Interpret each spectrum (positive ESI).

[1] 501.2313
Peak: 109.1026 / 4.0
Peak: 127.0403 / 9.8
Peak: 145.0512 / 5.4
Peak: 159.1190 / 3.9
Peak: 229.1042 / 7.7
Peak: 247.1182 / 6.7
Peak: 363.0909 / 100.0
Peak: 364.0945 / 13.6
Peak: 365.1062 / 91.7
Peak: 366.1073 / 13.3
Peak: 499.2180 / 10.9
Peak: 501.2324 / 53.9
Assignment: Likely formula C22H38O11 ([M+Na]+, ion C22H38NaO11+). Estimated probability 0.96. RT = 263 s.
Ranked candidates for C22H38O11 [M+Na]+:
C=CC(C)(CCC=C(C)C)OC1OC(COC2OC(CO)C(O)C(O)C2O)C(O)C(O)C1O (in silico), p=0.15
C=CC(C)(CCC=C(C)C)OC1OC(CO)C(OC2OC(CO)C(O)C(O)C2O)C(O)C1O, p=0.07
Jasminoside N, CC(C)=CCCC(C)=CCOC1OC(COC2OC(CO)C(O)C(O)C2O)C(O)C(O)C1O, p=0.05
none of these, p=0.73
Peaks:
127.0403: C6H7O3+
247.1182: C11H19O6+
363.0909: C12H20NaO11+ (loss of C10H18)
365.1062: C12H22NaO11+ (loss of C10H16)
501.2324: C22H38NaO11+ (precursor)

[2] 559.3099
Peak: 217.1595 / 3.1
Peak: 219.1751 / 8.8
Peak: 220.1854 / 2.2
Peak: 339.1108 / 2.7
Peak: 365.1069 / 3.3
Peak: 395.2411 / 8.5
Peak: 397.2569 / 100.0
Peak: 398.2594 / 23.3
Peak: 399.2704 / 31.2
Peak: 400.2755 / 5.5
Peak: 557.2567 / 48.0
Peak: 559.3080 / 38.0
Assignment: Unknown. RT = 266 s

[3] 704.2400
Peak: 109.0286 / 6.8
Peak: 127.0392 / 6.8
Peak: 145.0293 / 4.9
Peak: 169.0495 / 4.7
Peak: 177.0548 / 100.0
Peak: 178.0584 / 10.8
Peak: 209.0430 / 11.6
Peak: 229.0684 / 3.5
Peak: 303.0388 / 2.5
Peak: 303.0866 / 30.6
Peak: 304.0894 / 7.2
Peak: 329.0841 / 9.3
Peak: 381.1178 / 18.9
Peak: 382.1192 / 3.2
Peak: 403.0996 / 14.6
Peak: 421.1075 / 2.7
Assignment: Likely formula C30H38O18 ([M+NH4]+, ion C30H42NO18+). Estimated probability 0.98. RT = 272 s.
Ranked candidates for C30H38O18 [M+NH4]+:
COc1cc(C=CC(=O)OCC2OC(COC(C)=O)(OC3OC(COC(C)=O)C(OC(C)=O)C(O)C3OC(C)=O)C(O)C2O)ccc1O, p=0.07
COc1cc(C=CC(=O)OC2C(O)C(CO)OC2(COC(C)=O)OC2OC(COC(C)=O)C(O)C(OC(C)=O)C2OC(C)=O)ccc1O, p=0.04
COc1cc(C=CC(=O)OC2C(O)C(COC(C)=O)OC2(CO)OC2OC(COC(C)=O)C(OC(C)=O)C(OC(C)=O)C2O)ccc1O (in silico), p=0.03
COc1cc(C=CC(=O)OC2C(O)C(COC(C)=O)OC2(COC(C)=O)OC2OC(COC(C)=O)C(O)C(O)C2OC(C)=O)ccc1O (in silico), p=0.03
none of these, p=0.83
Peaks:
109.0286: C6H5O2+
127.0392: C6H7O3+
145.0293: C9H5O2+
169.0495: C8H9O4+
177.0548: C10H9O3+
303.0866: C16H15O6+

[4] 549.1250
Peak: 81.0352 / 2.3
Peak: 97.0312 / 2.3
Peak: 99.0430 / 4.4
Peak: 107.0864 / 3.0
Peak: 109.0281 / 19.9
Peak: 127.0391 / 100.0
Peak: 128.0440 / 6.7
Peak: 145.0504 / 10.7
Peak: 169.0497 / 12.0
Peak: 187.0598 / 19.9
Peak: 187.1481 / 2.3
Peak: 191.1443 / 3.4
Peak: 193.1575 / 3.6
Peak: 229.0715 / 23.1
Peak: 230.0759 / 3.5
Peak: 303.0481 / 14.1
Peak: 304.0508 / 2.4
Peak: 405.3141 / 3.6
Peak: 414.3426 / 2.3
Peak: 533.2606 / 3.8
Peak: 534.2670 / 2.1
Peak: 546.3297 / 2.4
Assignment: Likely formula C25H24O14 ([M+H]+, ion C25H25O14+). Likely class: Flavonoids. Estimated probability 0.98. RT = 273 s.
Ranked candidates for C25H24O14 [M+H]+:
Quercetin 3-(3'',6''-diacetylgalactoside), CC(=O)OCC1OC(Oc2c(-c3ccc(O)c(O)c3)oc3cc(O)cc(O)c3c2=O)C(O)C(OC(C)=O)C1O, p=0.08
CC(=O)OC1C(Oc2c(-c3ccc(O)c(O)c3)oc3cc(O)cc(O)c3c2=O)OC(CO)C(O)C1OC(C)=O (in silico), p=0.05
none of these, p=0.87
Peaks:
109.0281: C6H5O2+
127.0391: C6H7O3+
145.0504: C6H9O4+
169.0497: C8H9O4+
187.0598: C8H11O5+
229.0715: C10H13O6+

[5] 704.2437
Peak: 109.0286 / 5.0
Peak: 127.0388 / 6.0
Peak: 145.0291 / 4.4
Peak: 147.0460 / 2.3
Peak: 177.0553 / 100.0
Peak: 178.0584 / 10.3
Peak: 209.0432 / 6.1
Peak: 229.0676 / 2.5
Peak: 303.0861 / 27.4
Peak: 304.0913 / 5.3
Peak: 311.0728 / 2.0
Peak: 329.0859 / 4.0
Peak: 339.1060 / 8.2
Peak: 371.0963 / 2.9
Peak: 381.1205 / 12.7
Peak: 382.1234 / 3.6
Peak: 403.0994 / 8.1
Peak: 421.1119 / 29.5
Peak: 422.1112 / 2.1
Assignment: Likely formula C30H38O18 ([M+NH4]+, ion C30H42NO18+). Estimated probability 0.98. RT = 281 s.
Ranked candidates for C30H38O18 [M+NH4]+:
COc1cc(C=CC(=O)OCC2OC(COC(C)=O)(OC3OC(COC(C)=O)C(OC(C)=O)C(O)C3OC(C)=O)C(O)C2O)ccc1O, p=0.07
COc1cc(C=CC(=O)OC2C(O)C(CO)OC2(COC(C)=O)OC2OC(COC(C)=O)C(O)C(OC(C)=O)C2OC(C)=O)ccc1O, p=0.04
COc1cc(C=CC(=O)OC2C(O)C(COC(C)=O)OC2(CO)OC2OC(COC(C)=O)C(OC(C)=O)C(OC(C)=O)C2O)ccc1O (in silico), p=0.03
COc1cc(C=CC(=O)OC2C(O)C(COC(C)=O)OC2(COC(C)=O)OC2OC(COC(C)=O)C(O)C(O)C2OC(C)=O)ccc1O (in silico), p=0.03
none of these, p=0.83
Peaks:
109.0286: C6H5O2+
127.0388: C6H7O3+
145.0291: C9H5O2+
177.0553: C10H9O3+
381.1205: C18H21O9+

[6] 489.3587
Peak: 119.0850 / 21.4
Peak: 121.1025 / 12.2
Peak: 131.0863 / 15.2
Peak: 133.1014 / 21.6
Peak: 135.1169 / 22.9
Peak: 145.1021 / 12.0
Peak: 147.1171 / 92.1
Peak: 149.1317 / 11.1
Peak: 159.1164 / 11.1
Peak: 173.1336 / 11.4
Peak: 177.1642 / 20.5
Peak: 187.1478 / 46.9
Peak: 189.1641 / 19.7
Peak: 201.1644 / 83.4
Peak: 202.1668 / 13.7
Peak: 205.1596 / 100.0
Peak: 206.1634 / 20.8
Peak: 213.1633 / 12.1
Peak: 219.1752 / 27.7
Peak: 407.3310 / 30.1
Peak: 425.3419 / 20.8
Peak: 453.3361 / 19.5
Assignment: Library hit: euscaphic acid; C30H48O5; [M+H]+; CC1CCC2(C(=O)O)CCC3(C)C(=CCC4C5(C)CC(O)C(O)C(C)(C)C5CCC43C)C2C1(C)O. The isomer arjunic acid (CC1(C)CCC2(C(=O)O)CCC3(C)C(=CCC4C5(C)CC(O)C(O)C(C)(C)C5CCC43C)C2C1O) fits about as well. RT = 301 s.
Peaks:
119.0850: C9H11+
121.1025: C9H13+
131.0863: C10H11+
133.1014: C10H13+
135.1169: C10H15+
145.1021: C11H13+
147.1171: C11H15+
159.1164: C12H15+
173.1336: C13H17+
177.1642: C13H21+
187.1478: C14H19+
189.1641: C14H21+
201.1644: C15H21+
205.1596: C14H21O+
219.1752: C15H23O+
407.3310: C29H43O+ (loss of CH6O4)
425.3419: C29H45O2+ (loss of CH2O2 + H2O)

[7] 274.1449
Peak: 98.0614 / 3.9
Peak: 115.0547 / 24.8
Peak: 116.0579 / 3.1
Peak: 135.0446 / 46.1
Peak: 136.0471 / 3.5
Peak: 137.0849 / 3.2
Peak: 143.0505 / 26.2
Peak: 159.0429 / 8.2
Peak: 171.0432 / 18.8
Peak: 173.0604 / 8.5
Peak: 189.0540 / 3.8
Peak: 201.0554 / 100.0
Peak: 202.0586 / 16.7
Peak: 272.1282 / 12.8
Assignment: Composition C16H20NO3+; not identified further. Likely class: Benzodioxoles. Estimated probability 1.00. RT = 334 s.
Peaks:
115.0547: C9H7+ (loss of C7H13NO3)
135.0446: C8H7O2+ (loss of C8H13NO)
143.0505: C10H7O+ (loss of C6H13NO2)
173.0604: C11H9O2+ (loss of C5H11NO)
201.0554: C12H9O3+ (loss of C4H11N)

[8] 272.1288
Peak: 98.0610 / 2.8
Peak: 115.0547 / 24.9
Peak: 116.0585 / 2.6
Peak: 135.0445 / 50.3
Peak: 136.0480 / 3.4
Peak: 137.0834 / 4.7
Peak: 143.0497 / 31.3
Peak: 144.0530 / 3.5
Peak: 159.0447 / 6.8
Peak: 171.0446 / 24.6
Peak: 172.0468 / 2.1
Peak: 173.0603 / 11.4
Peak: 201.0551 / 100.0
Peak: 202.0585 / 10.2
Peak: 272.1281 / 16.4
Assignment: [M+H]+ of Piperyline (C16H17NO3); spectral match. O=C(C=CC=Cc1ccc2c(c1)OCO2)N1CCCC1. Belongs to Benzodioxoles. RT = 334 s.
Peaks:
98.0610: C5H8NO+ (piece *C(=O)N1CCCC1)
115.0547: C9H7+ (loss of C7H11NO3)
135.0445: C8H7O2+ (loss of C8H11NO)
143.0497: C10H7O+ (loss of C6H11NO2)
159.0447: C10H7O2+ (loss of C6H11NO)
171.0446: C11H7O2+ (loss of C5H11NO)
173.0603: C11H9O2+ (piece *C=CC=Cc1ccc2c(c1)OCO2)
201.0551: C12H9O3+ (piece *C(=O)C=CC=Cc1ccc2c(c1)OCO2)
272.1281: C16H18NO3+ (precursor)

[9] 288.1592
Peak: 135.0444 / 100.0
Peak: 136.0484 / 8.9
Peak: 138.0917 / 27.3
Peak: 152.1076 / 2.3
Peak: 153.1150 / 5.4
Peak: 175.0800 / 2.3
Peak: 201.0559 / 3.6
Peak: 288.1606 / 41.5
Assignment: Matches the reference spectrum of Piperanine. Formula C17H21NO3, ion [M+H]+, structure O=C(C=CCCc1ccc2c(c1)OCO2)N1CCCCC1. No standard was run, so an isomer is possible. Class: Organoheterocyclic compounds > Benzodioxoles. RT = 356 s.
Peaks:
135.0444: C8H7O2+ methylenedioxybenzyl or methoxybenzoyl
138.0917: C8H12NO+ (piece *C=CC(=O)N1CCCCC1)
152.1076: C9H14NO+ (piece *CC=CC(=O)N1CCCCC1)
288.1606: C17H22NO3+ (precursor)

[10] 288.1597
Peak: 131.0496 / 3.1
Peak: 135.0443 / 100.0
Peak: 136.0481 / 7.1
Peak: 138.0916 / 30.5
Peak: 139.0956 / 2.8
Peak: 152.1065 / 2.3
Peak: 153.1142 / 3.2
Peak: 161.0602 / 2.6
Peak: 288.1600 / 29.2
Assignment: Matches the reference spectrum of Piperanine. Formula C17H21NO3, ion [M+H]+, structure O=C(C=CCCc1ccc2c(c1)OCO2)N1CCCCC1. RT = 359 s.
Peaks:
131.0496: C9H7O+ (loss of C8H15NO2)
135.0443: C8H7O2+ methylenedioxybenzyl or methoxybenzoyl
138.0916: C8H12NO+ (piece *C=CC(=O)N1CCCCC1)
152.1065: C9H14NO+ (piece *CC=CC(=O)N1CCCCC1)
161.0602: C10H9O2+ (loss of C7H13NO)
288.1600: C17H22NO3+ (precursor)

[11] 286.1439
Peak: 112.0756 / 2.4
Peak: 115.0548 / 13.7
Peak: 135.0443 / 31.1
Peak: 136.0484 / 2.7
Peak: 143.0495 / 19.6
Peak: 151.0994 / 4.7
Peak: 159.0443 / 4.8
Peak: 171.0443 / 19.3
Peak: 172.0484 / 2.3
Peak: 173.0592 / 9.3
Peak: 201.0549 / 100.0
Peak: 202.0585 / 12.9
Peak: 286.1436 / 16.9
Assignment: Level 2: Piperine | C17H19NO3 | [M+H]+ | O=C(C=CC=Cc1ccc2c(c1)OCO2)N1CCCCC1. RT = 361 s.
Peaks:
115.0548: C9H7+ (loss of C8H13NO3)
135.0443: C8H7O2+ (loss of C9H13NO)
143.0495: C10H7O+ (loss of C7H13NO2)
159.0443: C10H7O2+ (loss of C7H13NO)
171.0443: C11H7O2+ (loss of C6H13NO)
201.0549: C12H9O3+ (piece *C(=O)C=CC=Cc1ccc2c(c1)OCO2)
286.1436: C17H20NO3+ (precursor)

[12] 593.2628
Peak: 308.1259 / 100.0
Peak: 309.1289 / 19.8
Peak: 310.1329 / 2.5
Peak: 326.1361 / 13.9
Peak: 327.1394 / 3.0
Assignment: Composition C34H38N2NaO6+; not identified further. Estimated probability 0.96. RT = 364 s.
Peaks:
308.1259: C17H19NNaO3+

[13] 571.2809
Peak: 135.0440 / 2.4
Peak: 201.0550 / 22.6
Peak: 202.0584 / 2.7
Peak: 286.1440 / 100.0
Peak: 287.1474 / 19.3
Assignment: Composition C34H39N2O6+; not identified further. Likely class: Benzodioxoles. Estimated probability 1.00. RT = 364 s.
Peaks:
201.0550: C12H9O3+
286.1440: C17H20NO3+

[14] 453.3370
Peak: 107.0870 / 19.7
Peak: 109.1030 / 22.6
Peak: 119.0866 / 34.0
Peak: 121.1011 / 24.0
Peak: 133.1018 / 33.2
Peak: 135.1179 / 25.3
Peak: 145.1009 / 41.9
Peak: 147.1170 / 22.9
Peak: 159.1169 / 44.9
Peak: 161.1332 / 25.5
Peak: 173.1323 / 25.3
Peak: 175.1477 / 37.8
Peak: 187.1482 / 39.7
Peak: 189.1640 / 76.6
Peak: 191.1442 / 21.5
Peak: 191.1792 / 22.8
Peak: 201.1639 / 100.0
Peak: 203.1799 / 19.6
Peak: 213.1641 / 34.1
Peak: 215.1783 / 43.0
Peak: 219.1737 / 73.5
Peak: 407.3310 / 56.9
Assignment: Composition C30H45O3+; not identified further. Likely class: Prenol lipids. Estimated probability 1.00. RT = 365 s.
Peaks:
119.0866: C9H11+
121.1011: C9H13+
133.1018: C10H13+
135.1179: C10H15+
145.1009: C11H13+
147.1170: C11H15+
159.1169: C12H15+
161.1332: C12H17+
173.1323: C13H17+
187.1482: C14H19+
189.1640: C14H21+
191.1442: C13H19O+
191.1792: C14H23+
201.1639: C15H21+
203.1799: C15H23+
213.1641: C16H21+
407.3310: C29H43O+ (loss of CH2O2)

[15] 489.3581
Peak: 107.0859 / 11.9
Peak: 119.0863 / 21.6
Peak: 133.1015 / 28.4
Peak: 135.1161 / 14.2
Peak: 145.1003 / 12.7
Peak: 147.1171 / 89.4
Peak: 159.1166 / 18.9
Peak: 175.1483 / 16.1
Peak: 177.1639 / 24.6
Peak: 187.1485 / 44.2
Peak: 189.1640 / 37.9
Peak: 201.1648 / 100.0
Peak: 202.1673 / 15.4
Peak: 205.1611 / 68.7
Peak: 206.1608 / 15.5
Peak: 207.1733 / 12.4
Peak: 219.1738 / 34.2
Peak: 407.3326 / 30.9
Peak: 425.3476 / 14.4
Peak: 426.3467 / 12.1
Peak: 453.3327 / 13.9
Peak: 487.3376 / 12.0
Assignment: [M+H]+ of C30H48O5: euscaphic acid, CC1CCC2(C(=O)O)CCC3(C)C(=CCC4C5(C)CC(O)C(O)C(C)(C)C5CCC43C)C2C1(C)O, or an isomer much like it. Likely class: Prenol lipids. Estimated probability 0.93. RT = 380 s.
Ranked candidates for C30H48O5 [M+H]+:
euscaphic acid, CC1CCC2(C(=O)O)CCC3(C)C(=CCC4C5(C)CC(O)C(O)C(C)(C)C5CCC43C)C2C1(C)O, p=0.28
arjunic acid, CC1(C)CCC2(C(=O)O)CCC3(C)C(=CCC4C5(C)CC(O)C(O)C(C)(C)C5CCC43C)C2C1O, p=0.07
CC(C(=O)O)C1(O)CCC2C3=CCC4C5(C)CC(O)C(O)C(C)(C)C5CCC4(C)C3(C)CCC21C, p=0.04
CC1(C)CCC2(C(=O)O)CCC3(C)C(=CCC4C5(C)CC(O)C(O)C(C)(C)C5CCC43C)C2(O)C1, p=0.04
none of these, p=0.57
Peaks:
107.0859: C8H11+
119.0863: C9H11+
133.1015: C10H13+
147.1171: C11H15+
159.1166: C12H15+
175.1483: C13H19+
177.1639: C13H21+
187.1485: C14H19+
189.1640: C14H21+
201.1648: C15H21+
407.3326: C29H43O+ (loss of CH6O4)

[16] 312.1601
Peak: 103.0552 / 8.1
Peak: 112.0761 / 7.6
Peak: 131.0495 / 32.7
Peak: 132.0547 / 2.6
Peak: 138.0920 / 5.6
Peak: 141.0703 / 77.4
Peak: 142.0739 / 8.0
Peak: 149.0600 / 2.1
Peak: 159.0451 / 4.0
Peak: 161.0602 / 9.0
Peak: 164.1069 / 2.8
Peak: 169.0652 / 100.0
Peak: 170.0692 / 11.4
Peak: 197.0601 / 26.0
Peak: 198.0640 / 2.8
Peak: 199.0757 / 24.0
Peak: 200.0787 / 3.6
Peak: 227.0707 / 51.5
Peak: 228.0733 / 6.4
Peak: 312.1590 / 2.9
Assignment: Composition C19H22NO3+; not identified further. Likely class: Benzodioxoles. Estimated probability 1.00. RT = 392 s.
Peaks:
103.0552: C8H7+
112.0761: C6H10NO+
131.0495: C9H7O+ (loss of C10H15NO2)
138.0920: C8H12NO+ (loss of C11H10O2)
141.0703: C11H9+ (loss of C8H13NO3)
161.0602: C10H9O2+ (loss of C9H13NO)
169.0652: C12H9O+ (loss of C7H13NO2)
197.0601: C13H9O2+ (loss of C6H13NO)
199.0757: C13H11O2+ (loss of C6H11NO)
227.0707: C14H11O3+ (loss of C5H11N)
312.1590: C19H22NO3+ (precursor)

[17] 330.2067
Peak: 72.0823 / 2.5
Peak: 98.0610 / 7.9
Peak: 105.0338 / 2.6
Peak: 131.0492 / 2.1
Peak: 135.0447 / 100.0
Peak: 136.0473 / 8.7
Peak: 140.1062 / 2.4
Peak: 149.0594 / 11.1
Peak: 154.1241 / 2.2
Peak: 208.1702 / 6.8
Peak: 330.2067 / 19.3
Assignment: Composition C20H28NO3+; not identified further. Estimated probability 1.00. RT = 416 s.
Peaks:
98.0610: C5H8NO+
135.0447: C8H7O2+ (loss of C12H21NO)
149.0594: C9H9O2+ (loss of C11H19NO)
208.1702: C13H22NO+ (loss of C7H6O2)
330.2067: C20H28NO3+ (precursor)

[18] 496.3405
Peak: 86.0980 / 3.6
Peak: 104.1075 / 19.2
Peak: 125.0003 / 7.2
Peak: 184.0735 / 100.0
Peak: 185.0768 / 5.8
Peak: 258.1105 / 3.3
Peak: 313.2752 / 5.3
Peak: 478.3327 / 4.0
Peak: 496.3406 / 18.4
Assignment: lysophosphatidylcholine; LPC 16:0; C24H50NO7P; [M+H]+. RT = 423 s.
Peaks:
104.1075: C5H14NO+
125.0003: C2H6O4P+
184.0735: C5H15NO4P+
313.2752: C19H37O3+ (loss of C5H14NO4P)
496.3406: C24H51NO7P+ (precursor)

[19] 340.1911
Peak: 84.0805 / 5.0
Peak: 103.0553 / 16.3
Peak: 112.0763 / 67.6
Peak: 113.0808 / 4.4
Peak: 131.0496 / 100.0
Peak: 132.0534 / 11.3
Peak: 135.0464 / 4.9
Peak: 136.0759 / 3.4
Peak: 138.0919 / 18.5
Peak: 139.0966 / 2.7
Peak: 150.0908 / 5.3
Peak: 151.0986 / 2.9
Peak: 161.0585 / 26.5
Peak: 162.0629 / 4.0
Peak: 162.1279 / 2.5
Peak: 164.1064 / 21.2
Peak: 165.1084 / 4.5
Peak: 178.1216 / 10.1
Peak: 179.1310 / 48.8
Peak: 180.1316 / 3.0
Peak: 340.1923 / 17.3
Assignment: Composition C21H26NO3+; not identified further. Likely class: Benzodioxoles. Estimated probability 0.99. RT = 424 s.
Peaks:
84.0805: C5H10N+
103.0553: C8H7+
112.0763: C6H10NO+
131.0496: C9H7O+
138.0919: C8H12NO+
179.1310: C11H17NO+•
340.1923: C21H26NO3+ (precursor)

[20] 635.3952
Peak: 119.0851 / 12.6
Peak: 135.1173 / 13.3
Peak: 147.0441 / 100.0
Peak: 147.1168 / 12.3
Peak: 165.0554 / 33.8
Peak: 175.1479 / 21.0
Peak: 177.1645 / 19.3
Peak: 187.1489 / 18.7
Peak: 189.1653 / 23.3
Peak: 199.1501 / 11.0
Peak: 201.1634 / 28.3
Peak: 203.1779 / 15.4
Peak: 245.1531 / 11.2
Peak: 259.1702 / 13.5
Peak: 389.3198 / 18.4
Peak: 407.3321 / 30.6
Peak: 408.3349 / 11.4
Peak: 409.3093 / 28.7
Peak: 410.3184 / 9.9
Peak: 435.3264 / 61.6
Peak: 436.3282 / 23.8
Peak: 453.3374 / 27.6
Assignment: Likely formula C39H54O7 ([M+H]+, ion C39H55O7+). Estimated probability 0.96. RT = 436 s.
Peaks:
119.0851: C9H11+
135.1173: C10H15+
147.0441: C9H7O2+
147.1168: C11H15+
165.0554: C9H9O3+
175.1479: C13H19+
177.1645: C13H21+
187.1489: C14H19+
189.1653: C14H21+
259.1702: C17H23O2+
407.3321: C29H43O+
435.3264: C30H43O2+
453.3374: C30H45O3+ (loss of C9H10O4)

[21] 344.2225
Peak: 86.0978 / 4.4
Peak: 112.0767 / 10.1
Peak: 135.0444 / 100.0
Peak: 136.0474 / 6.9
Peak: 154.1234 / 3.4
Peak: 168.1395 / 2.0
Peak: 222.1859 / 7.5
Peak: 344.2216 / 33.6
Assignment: Putatively Piperolein B (C21H29NO3, [M+H]+): O=C(CCCCCCC=Cc1ccc2c(c1)OCO2)N1CCCCC1. Class: Organoheterocyclic compounds / Benzodioxoles. RT = 442 s.
Peaks:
112.0767: C6H10NO+ (piece *C(=O)N1CCCCC1)
135.0444: C8H7O2+
154.1234: C9H16NO+ (piece *CCCC(=O)N1CCCCC1)
222.1859: C14H24NO+ (piece *C=CCCCCCCC(=O)N1CCCCC1)
344.2216: C21H30NO3+ (precursor)

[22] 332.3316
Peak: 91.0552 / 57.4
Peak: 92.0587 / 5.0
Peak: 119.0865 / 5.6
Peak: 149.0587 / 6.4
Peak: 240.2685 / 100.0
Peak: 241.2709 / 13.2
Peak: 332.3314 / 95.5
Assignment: Composition C23H42N+; not identified further. Likely class: Benzene and substituted derivatives. Estimated probability 1.00. RT = 455 s.
Peaks:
91.0552: C7H7+
119.0865: C9H11+
240.2685: C16H34N+ (loss of C7H8)
332.3314: C23H42N+ (precursor)

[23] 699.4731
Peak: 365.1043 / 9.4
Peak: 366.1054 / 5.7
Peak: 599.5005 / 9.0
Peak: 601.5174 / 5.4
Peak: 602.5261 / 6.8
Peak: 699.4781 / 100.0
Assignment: Unknown. RT = 574 s

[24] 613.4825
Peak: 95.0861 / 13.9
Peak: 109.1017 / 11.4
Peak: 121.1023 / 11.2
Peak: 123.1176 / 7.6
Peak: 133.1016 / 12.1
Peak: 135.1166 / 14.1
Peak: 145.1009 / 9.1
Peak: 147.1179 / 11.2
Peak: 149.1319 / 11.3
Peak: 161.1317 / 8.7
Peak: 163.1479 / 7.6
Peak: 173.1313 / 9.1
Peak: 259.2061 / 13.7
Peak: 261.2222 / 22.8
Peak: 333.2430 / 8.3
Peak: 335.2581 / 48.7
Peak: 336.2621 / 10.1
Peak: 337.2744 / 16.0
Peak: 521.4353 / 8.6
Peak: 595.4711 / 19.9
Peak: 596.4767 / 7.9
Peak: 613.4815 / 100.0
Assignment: Likely formula C39H64O5 ([M+H]+, ion C39H65O5+). Likely class: Glycerolipids. Estimated probability 0.95. RT = 611 s.
Peaks:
95.0861: C7H11+
109.1017: C8H13+
121.1023: C9H13+
123.1176: C9H15+
133.1016: C10H13+
135.1166: C10H15+
145.1009: C11H13+
147.1179: C11H15+
163.1479: C12H19+
259.2061: C18H27O+
261.2222: C18H29O+
333.2430: C21H33O3+
335.2581: C21H35O3+
337.2744: C21H37O3+
613.4815: C39H65O5+ (precursor)

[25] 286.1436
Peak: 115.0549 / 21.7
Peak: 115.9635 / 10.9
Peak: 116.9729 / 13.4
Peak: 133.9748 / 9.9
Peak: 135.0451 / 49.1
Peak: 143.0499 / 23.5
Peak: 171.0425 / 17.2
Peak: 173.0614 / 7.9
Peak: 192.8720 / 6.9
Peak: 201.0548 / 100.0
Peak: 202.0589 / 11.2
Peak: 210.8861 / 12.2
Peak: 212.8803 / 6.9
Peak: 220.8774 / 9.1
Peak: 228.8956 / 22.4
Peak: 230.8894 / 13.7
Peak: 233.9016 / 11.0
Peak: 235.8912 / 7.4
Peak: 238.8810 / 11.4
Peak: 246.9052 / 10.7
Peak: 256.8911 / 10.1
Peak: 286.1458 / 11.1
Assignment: Composition C17H20NO3+; not identified further. Likely class: Benzodioxoles. Estimated probability 1.00. RT = 643 s.
Peaks:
115.0549: C9H7+ (loss of C8H13NO3)
135.0451: C8H7O2+ (loss of C9H13NO)
143.0499: C10H7O+ (loss of C7H13NO2)
201.0548: C12H9O3+ (loss of C5H11N)
286.1458: C17H20NO3+ (precursor)

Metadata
Source given for the study: food metagenome
Instrument: maXis
This injection: material: blenham apricot
Data set: GFOP - subsets - Qemistree
